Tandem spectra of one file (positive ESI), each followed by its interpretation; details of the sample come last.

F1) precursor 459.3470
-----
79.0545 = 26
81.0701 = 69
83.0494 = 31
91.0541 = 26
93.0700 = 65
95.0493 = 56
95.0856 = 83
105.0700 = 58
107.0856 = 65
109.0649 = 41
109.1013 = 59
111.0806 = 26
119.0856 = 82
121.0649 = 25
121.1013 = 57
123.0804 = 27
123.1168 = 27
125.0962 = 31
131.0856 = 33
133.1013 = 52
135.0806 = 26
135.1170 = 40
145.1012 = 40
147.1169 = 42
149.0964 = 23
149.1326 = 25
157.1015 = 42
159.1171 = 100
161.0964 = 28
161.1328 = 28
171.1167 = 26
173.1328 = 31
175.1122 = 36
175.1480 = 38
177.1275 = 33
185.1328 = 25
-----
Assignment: Ion formula C29H47O4+; adduct and structure open. tR 589 s.
Peaks:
185.1328 C14H17+
177.1275 C12H17O+
175.1480 C13H19+
175.1122 C12H15O+
173.1328 C13H17+
171.1167 C13H15+
161.1328 C12H17+
161.0964 C11H13O+
159.1171 C12H15+
157.1015 C12H13+
149.1326 C11H17+
149.0964 C10H13O+
147.1169 C11H15+
145.1012 C11H13+
135.1170 C10H15+
135.0806 C9H11O+
133.1013 C10H13+
131.0856 C10H11+
125.0962 C8H13O+
123.1168 C9H15+
123.0804 C8H11O+
121.1013 C9H13+
121.0649 C8H9O+
119.0856 C9H11+
111.0806 C7H11O+
109.1013 C8H13+
109.0649 C7H9O+
107.0856 C8H11+
105.0700 C8H9+
95.0856 C7H11+
95.0493 C6H7O+
93.0700 C7H9+
91.0541 C7H7+
83.0494 C5H7O+
81.0701 C6H9+
79.0545 C6H7+

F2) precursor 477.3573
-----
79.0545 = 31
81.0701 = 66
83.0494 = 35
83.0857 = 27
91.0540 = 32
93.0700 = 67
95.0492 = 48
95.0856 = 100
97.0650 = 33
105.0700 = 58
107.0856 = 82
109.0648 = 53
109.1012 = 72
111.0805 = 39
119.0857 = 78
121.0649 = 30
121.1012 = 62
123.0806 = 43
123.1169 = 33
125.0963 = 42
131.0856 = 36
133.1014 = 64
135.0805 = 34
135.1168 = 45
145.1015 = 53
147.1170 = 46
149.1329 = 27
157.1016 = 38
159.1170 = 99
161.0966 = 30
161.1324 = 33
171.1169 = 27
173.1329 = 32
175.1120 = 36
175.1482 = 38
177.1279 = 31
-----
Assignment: Level 3: related to the [M+H]+ ion of Methyl Deoxycholate, COC(=O)CCC(C)C1CCC2C3CCC4CC(O)CCC4(C)C3CC(O)C12C, with +C4H6O (+70.0419 Da). Likely C29H48O5, observed as [M+H]+. The formula is firmer than the structure. tR 590 s.
Peaks:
177.1279 C12H17O+
175.1482 C13H19+
175.1120 C12H15O+
173.1329 C13H17+
171.1169 C13H15+
161.1324 C12H17+
161.0966 C11H13O+
159.1170 C12H15+
157.1016 C12H13+
149.1329 C11H17+
147.1170 C11H15+
145.1015 C11H13+
135.1168 C10H15+
133.1014 C10H13+
131.0856 C10H11+
125.0963 C8H13O+
123.1169 C9H15+
121.1012 C9H13+
119.0857 C9H11+
109.1012 C8H13+
109.0648 C7H9O+
107.0856 C8H11+
105.0700 C8H9+
95.0856 C7H11+
95.0492 C6H7O+
93.0700 C7H9+
91.0540 C7H7+
83.0857 C6H11+
81.0701 C6H9+
79.0545 C6H7+

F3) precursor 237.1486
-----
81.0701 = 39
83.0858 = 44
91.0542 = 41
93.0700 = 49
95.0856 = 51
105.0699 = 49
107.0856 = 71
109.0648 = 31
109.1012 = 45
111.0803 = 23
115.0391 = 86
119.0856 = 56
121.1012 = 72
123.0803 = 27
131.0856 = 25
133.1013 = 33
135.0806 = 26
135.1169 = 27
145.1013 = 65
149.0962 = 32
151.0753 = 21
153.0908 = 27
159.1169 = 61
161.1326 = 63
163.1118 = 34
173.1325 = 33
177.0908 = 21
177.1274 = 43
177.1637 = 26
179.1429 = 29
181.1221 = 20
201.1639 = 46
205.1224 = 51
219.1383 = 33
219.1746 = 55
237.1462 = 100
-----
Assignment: Unknown. tR 604 s.

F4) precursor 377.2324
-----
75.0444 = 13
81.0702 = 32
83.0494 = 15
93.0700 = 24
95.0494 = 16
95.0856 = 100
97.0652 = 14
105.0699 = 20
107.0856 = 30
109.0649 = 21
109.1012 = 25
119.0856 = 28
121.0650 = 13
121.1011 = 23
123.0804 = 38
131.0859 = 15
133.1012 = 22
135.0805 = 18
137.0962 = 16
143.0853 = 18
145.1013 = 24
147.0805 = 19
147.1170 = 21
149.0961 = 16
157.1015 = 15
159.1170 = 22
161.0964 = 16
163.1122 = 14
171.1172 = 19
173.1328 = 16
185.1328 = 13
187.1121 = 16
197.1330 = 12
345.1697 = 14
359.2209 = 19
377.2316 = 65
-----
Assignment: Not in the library, but it fragments like 5-[5-(acetyloxymethyl)-1,2,4a-trimethyl-7-oxo-3,4,8,8a-tetrahydro-2H-naphthalen-1-yl]-3-methylpentanoic acid (CC(=O)OCC1=CC(=O)CC2C1(C)CCC(C)C2(C)CCC(C)CC(=O)O) offset by -2.0157 = -H2. Ion C22H33O5+, neutral C22H32O5. The scaffold is a hypothesis. tR 596 s.
Peaks:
377.2316 C22H33O5+ (precursor)
197.1330 C15H17+
187.1121 C13H15O+
185.1328 C14H17+
173.1328 C13H17+
171.1172 C13H15+
163.1122 C11H15O+
161.0964 C11H13O+
159.1170 C12H15+
157.1015 C12H13+
149.0961 C10H13O+
147.1170 C11H15+
147.0805 C10H11O+
145.1013 C11H13+
143.0853 C11H11+
135.0805 C9H11O+
133.1012 C10H13+
131.0859 C10H11+
123.0804 C8H11O+
121.1011 C9H13+
121.0650 C8H9O+
119.0856 C9H11+
109.1012 C8H13+
109.0649 C7H9O+
107.0856 C8H11+
105.0699 C8H9+
97.0652 C6H9O+
95.0856 C7H11+
95.0494 C6H7O+
93.0700 C7H9+
81.0702 C6H9+

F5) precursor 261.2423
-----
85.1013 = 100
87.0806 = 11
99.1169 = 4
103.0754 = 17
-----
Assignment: Ion formula C15H33O3+; adduct and structure open. tR 643 s.
Peaks:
103.0754 C5H11O2+
99.1169 C7H15+
87.0806 C5H11O+
85.1013 C6H13+

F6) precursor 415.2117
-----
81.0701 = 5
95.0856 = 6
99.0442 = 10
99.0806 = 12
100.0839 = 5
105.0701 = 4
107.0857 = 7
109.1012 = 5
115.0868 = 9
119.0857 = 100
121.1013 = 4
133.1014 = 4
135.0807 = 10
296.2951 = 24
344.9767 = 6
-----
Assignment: Ion formula C24H31O6+; adduct and structure open. tR 585 s.
Peaks:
135.0807 C9H11O+
133.1014 C10H13+
121.1013 C9H13+
119.0857 C9H11+
109.1012 C8H13+
107.0857 C8H11+
105.0701 C8H9+
99.0806 C6H11O+
99.0442 C5H7O2+
95.0856 C7H11+
81.0701 C6H9+

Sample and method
Source given for the study: environmental samples
Instrument: Q Exactive
Preparation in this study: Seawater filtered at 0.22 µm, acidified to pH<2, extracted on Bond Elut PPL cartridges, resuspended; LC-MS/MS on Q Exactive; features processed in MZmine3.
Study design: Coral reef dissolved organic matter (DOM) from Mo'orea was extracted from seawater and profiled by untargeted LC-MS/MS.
Method: Q Exactive LC-MS/MS, PPL extract
Setting: coral reef, Mo'orea
Material: seawater DOM (PPL extract)
Project: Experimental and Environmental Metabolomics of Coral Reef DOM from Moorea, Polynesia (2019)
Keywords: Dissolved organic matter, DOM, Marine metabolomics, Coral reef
